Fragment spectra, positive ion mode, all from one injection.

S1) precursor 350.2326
107.087 6 C8H11+
109.100 6 C8H13+
121.103 9
133.099 6
135.120 8
137.132 8 C10H17+
145.102 6 C11H13+
147.044 9 C9H7O2+
147.080 5 C10H11O+
147.118 6 C11H15+
153.092 5 C9H13O2+
161.131 7
163.146 6
185.131 5 C14H17+
201.130 5
213.161 5
251.181 8 C19H23+
269.187 21 C19H25O+
286.200 5 C15H28NO4+
287.199 100 C19H27O2+
288.204 5
291.191 6
296.210 5
297.186 19 C20H25O2+
299.195 7
307.201 5
314.172 6
315.151 5
315.194 47 C20H27O3+
315.232 16
317.218 5
333.207 21 C20H29O4+
333.242 30
334.200 5 C19H28NO4+
334.248 7
350.229 5 precursor
ID: Composition C20H32NO4+; not identified further. (p = 0.98). Retention 3.2 min.

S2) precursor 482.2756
151.077 16 C9H11O2+
161.132 18
187.110 38 C13H15O+
197.131 20 C15H17+
199.112 16 C14H15O+
201.125 19 C14H17O+
209.130 13 C16H17+
215.141 35 C15H19O+
225.126 61 C16H17O+
225.160 18
227.141 15 C16H19O+
229.121 19 C15H17O2+
229.161 22 C16H21O+
239.178 35 C18H23+
243.136 33 C16H19O2+
253.158 12 C18H21O+
255.133 18
257.190 38 C18H25O+
267.173 78
277.159 15
285.184 100 C19H25O2+
286.182 14 C18H24NO2+
295.167 38
313.177 100
314.180 17
327.199 16 C14H31O8+
331.188 20 C20H27O4+
345.205 23 C21H29O4+
373.197 18 C22H29O5+
429.288 17
433.220 56 C24H33O7+
447.272 22
447.302 21
464.305 12
465.247 17 C25H37O8+
465.309 23
ID: C25H40NO8+; most likely C25H36O8 as [M+NH4]+. No structure assigned. (p = 0.99). Retention 3.2 min.
Candidates for C25H36O8 [M+NH4]+, with the chance of each: Chagreslactone, COC12CC3C(C(C)C1=CC(=O)O2)C(O)C(OC(C)=O)C1C(C)(COC(C)=O)CCCC31C, p=0.10; not listed, p=0.90

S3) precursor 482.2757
151.075 10 C9H11O2+
177.092 11 C11H13O2+
183.115 12 C14H15+
187.111 35 C13H15O+
197.131 16 C15H17+
199.111 10 C14H15O+
209.133 12 C16H17+
215.142 40 C15H19O+
225.126 52 C16H17O+
225.161 14 C17H21+
227.142 12 C16H19O+
229.124 18 C15H17O2+
229.156 22 C16H21O+
239.175 15
243.136 37 C16H19O2+
249.162 12 C19H21+
253.158 11 C18H21O+
255.134 12
257.155 10 C17H21O2+
257.189 25 C18H25O+
267.173 61
269.153 14
285.182 100 C19H25O2+
295.168 50
313.177 91
314.182 14
327.192 16
331.185 13
345.206 19 C21H29O4+
373.198 15 C22H29O5+
433.220 53 C24H33O7+
447.274 17
447.310 14
465.284 17
465.317 16
482.274 14 precursor
ID: C25H40NO8+; most likely C25H36O8 as [M+NH4]+. No structure assigned. (p = 0.99). Retention 3.3 min.
Candidates for C25H36O8 [M+NH4]+, with the chance of each: Chagreslactone, COC12CC3C(C(C)C1=CC(=O)O2)C(O)C(OC(C)=O)C1C(C)(COC(C)=O)CCCC31C, p=0.10; not listed, p=0.90

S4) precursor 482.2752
161.130 16
187.111 27 C13H15O+
197.131 17 C15H17+
201.128 11 C14H17O+
209.134 14 C16H17+
215.142 36 C15H19O+
225.125 36 C16H17O+
225.162 15 C17H21+
227.141 10 C16H19O+
229.119 13
229.157 23 C16H21O+
239.141 12 C17H19O+
239.179 25 C18H23+
243.136 42 C16H19O2+
249.157 10
253.119 11 C17H17O2+
255.141 13 C10H23O7+
257.188 25 C18H25O+
267.171 65
277.155 14
285.183 77 C19H25O2+
286.190 12
295.170 37
313.176 100
314.181 12
327.190 10
331.194 11
373.197 17 C22H29O5+
405.227 11 C23H33O6+
429.297 19
433.219 52 C24H33O7+
446.292 11
447.302 38
464.307 14
465.282 26
465.322 24
ID: Composition C25H40NO8+; not identified further. (p = 1.00). Retention 3.3 min.

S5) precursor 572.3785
81.071 27 C6H9+
91.055 21 C7H7+
93.069 32 C7H9+
95.049 36
95.085 46 C7H11+
105.069 32 C8H9+
107.087 48 C8H11+
109.064 27
109.103 33
119.084 27 C9H11+
121.100 49
123.082 16
123.115 18
125.097 19 C8H13O+
131.084 16 C10H11+
133.101 57 C10H13+
135.115 19
137.097 17 C9H13O+
143.084 15 C11H11+
145.103 34 C11H13+
147.116 25 C11H15+
149.095 18 C10H13O+
149.132 16
151.112 24 C10H15O+
157.104 33
159.119 28
161.096 25 C11H13O+
161.132 30
171.116 18 C13H15+
173.132 21 C13H17+
175.111 15 C12H15O+
175.149 100 C13H19+
187.147 46 C14H19+
199.148 18 C15H19+
201.164 19 C15H21+
572.383 41 precursor
ID: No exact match. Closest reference: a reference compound, C=C1C(OC2OC(CO)C(O)C(O)C2O)CC2C(C)(C)C(O)CCC2(C)C1CCC(C)=CCO ([M+NH4]+ 502.3374), shifted by +70.0419 (+C4H6O). Ion C30H54NO9+, neutral C30H50O9. The scaffold is a hypothesis. Retention 3.3 min.

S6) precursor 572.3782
81.069 24 C6H9+
91.053 21 C7H7+
93.072 26 C7H9+
95.050 24
95.085 45 C7H11+
105.069 43 C8H9+
107.085 48 C8H11+
109.065 21
109.100 30 C8H13+
119.085 63 C9H11+
121.101 43
123.117 19
125.096 18 C8H13O+
131.085 26 C10H11+
133.100 44 C10H13+
135.081 21
135.117 23
143.085 16 C11H11+
145.101 52 C11H13+
147.118 38 C11H15+
149.096 27 C10H13O+
149.133 18
151.112 17 C10H15O+
157.103 23
159.116 48 C12H15+
161.094 19 C11H13O+
161.132 39
163.112 19 C11H15O+
171.117 20 C13H15+
173.131 22 C13H17+
175.147 100 C13H19+
187.149 45 C14H19+
193.161 21
205.158 16 C14H21O+
215.177 26 C16H23+
572.374 32 precursor
ID: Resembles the [M+NH4]+ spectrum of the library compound (C=C1C(OC2OC(CO)C(O)C(O)C2O)CC2C(C)(C)C(O)CCC2(C)C1CCC(C)=CCO, m/z 502.3374); the precursor differs by +C4H6O. Ion C30H54NO9+, neutral C30H50O9. The link is tentative. Retention 3.4 min.

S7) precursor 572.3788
81.070 17 C6H9+
93.069 27 C7H9+
95.049 26
95.085 33 C7H11+
105.069 49 C8H9+
106.076 13
107.085 44 C8H11+
109.065 18
109.102 34 C8H13+
117.068 25 C9H9+
119.085 57 C9H11+
121.101 51
123.081 13
123.117 13
125.095 30 C8H13O+
131.087 26 C10H11+
133.099 48 C10H13+
135.079 14
135.115 37
143.087 14
145.102 57 C11H13+
147.116 26 C11H15+
149.093 16
151.111 27 C10H15O+
157.102 23 C12H13+
159.116 48 C12H15+
161.131 31
171.114 23
173.131 26 C13H17+
175.146 100 C13H19+
177.166 13
187.148 27 C14H19+
189.165 17
215.180 17 C16H23+
503.337 19
572.376 31 precursor
ID: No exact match. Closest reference: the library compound, C=C1C(OC2OC(CO)C(O)C(O)C2O)CC2C(C)(C)C(O)CCC2(C)C1CCC(C)=CCO ([M+NH4]+ 502.3374), shifted by +70.0419 (+C4H6O). So [M+NH4]+ of C30H50O9. The link is tentative. Retention 3.4 min.

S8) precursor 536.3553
107.085 7 C8H11+
109.100 10 C8H13+
121.099 10
123.082 10 C8H11O+
147.120 8
149.095 6 C10H13O+
149.129 9
151.111 6 C10H15O+
171.111 5
175.145 6
233.148 8
327.204 6
335.188 5 C19H27O5+
377.251 5 C19H37O7+
381.276 6
397.268 5
441.264 8 C27H37O5+
441.299 9 C28H41O4+
455.315 9 C29H43O4+
459.272 8 C27H39O6+
459.314 7 C28H43O5+
465.297 16 C30H41O4+
473.320 10 C29H45O5+
473.333 8
483.307 46 C30H43O5+
484.308 7
485.335 9
500.301 16
501.318 100 C30H45O6+
502.321 18
518.313 8
518.321 8
519.332 71 C30H47O7+
520.289 10
520.327 10 C29H46NO7+
536.357 19 precursor
ID: C30H50NO7+; most likely C30H46O7 as [M+NH4]+. No structure assigned. (p = 0.90). Retention 3.4 min.

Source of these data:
Source given for the study: eudicotyledons
MS platform: Maxis II q-TOF
Preparation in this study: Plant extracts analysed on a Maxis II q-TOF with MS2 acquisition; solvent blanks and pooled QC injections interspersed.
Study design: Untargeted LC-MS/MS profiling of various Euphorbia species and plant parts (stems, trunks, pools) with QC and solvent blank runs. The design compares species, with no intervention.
Study: Various plant parts
Accession: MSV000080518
